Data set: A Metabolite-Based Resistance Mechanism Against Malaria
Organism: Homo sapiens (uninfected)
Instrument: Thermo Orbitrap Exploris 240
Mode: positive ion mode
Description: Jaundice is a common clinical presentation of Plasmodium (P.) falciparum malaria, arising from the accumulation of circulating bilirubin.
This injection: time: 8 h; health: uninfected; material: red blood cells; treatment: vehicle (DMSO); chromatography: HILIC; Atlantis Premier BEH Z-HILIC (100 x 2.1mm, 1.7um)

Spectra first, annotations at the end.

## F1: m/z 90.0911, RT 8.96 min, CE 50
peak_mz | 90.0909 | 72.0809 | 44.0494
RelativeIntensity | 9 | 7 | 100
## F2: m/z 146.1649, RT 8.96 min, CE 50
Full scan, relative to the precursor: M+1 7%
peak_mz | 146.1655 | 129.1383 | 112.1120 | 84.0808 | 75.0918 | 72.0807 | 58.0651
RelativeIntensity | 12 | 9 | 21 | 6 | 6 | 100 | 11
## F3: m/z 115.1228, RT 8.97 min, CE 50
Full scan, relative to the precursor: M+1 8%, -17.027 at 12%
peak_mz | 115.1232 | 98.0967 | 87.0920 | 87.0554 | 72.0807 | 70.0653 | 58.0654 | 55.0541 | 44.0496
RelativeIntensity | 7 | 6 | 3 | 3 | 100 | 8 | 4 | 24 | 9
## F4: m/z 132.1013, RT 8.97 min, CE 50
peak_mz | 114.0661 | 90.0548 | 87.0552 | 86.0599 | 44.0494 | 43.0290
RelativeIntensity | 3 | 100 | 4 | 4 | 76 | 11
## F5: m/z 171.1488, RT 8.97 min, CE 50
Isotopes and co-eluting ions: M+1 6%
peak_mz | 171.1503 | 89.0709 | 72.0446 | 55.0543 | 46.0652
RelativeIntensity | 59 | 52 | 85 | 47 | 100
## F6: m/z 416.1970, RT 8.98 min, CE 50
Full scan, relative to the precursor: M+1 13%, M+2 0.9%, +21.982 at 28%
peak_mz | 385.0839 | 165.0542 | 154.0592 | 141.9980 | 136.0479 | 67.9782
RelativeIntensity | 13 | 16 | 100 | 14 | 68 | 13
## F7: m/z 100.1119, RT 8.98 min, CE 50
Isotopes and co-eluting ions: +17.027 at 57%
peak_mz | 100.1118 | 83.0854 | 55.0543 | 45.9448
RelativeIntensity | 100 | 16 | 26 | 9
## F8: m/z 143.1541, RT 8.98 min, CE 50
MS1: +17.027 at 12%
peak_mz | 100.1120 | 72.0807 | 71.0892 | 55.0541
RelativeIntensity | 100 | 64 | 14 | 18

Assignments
F1 (90.0911): Ion C4H12NO+, likely [M+H]+ of C4H11NO; structure open. Class: Organonitrogen compounds.
Possible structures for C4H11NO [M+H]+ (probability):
Dimethylethanolamine, CN(C)CCO, p=0.40
2-(ethylamino)ethanol, CCNCCO, p=0.12
3-(methylamino)propan-1-ol, CNCCCO, p=0.04
other, p=0.44
Assigned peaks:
44.0494: C2H6N+ loss of C2H6O
72.0809: C4H10N+ loss of H2O
90.0909: C4H12NO+ (precursor)
F2 (146.1649): [M+H]+, C7H19N3, NCCCCNCCCN, spermidine [level 2].
Assigned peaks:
58.0651: C3H8N+ loss of C4H12N2
72.0807: C4H10N+ from *CCCCN
75.0918: C3H11N2+ loss of C4H9N
129.1383: C7H17N2+ loss of NH3
146.1655: C7H20N3+ (precursor)
F3 (115.1228): Ion C6H15N2+, likely [M+H]+ of C6H14N2; structure open. (p = 0.74).
Possible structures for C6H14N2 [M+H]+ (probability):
2,4,5-trimethylimidazolidine, CC1NC(C)C(C)N1, p=0.05
2-methyl-1,3-diazepane, CC1NCCCCN1, p=0.04
N'-ethenylbutane-1,4-diamine, C=CNCCCCN, p=0.04
2-(aziridin-1-yl)-2-methylpropan-1-amine, CC(C)(CN)N1CC1, p=0.03
other, p=0.84
Assigned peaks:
44.0496: C2H6N+ loss of C4H9N
55.0541: C4H7+ loss of C2H8N2
70.0653: C4H8N+ loss of C2H7N
72.0807: C4H10N+ loss of C2H5N
98.0967: C6H12N+ loss of NH3
115.1232: C6H15N2+ (precursor)
F4 (132.1013): Ion C6H14NO2+, likely [M+H]+ of C6H13NO2; structure open. Class: Carboxylic acids and derivatives. (p = 0.96).
Possible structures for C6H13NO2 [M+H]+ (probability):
2-(propan-2-ylamino)propanoic acid, CC(C)NC(C)C(=O)O, p=0.09
Leucine, CC(C)CC(N)C(=O)O, p=0.04
other, p=0.87
Assigned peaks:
44.0494: C2H6N+ loss of C4H8O2
90.0548: C3H8NO2+ loss of C3H6
F5 (171.1488): Ion C9H19N2O+, likely [M+H]+ of C9H18N2O; structure open. Class: Organic carbonic acids and derivatives. (p = 0.99).
Possible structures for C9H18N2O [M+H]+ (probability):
3-Cyclohexyl-1,1-dimethylurea, CN(C)C(=O)NC1CCCCC1, p=0.31
other, p=0.69
Assigned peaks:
46.0652: C2H8N+ loss of C7H11NO
55.0543: C4H7+ loss of C5H12N2O
72.0446: C3H6NO+ loss of C6H13N
89.0709: C3H9N2O+ loss of C6H10
171.1503: C9H19N2O+ (precursor)
F6 (416.1970): Unassigned.
F7 (100.1119): The ion is C6H14N+. (p = 1.00).
Assigned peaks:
55.0543: C4H7+ loss of C2H7N
83.0854: C6H11+ loss of NH3
100.1118: C6H14N+ (precursor)
F8 (143.1541): The ion is C8H19N2+.
Assigned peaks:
55.0541: C4H7+ loss of C4H12N2
72.0807: C4H10N+ loss of C4H9N
100.1120: C6H14N+ loss of C2H5N
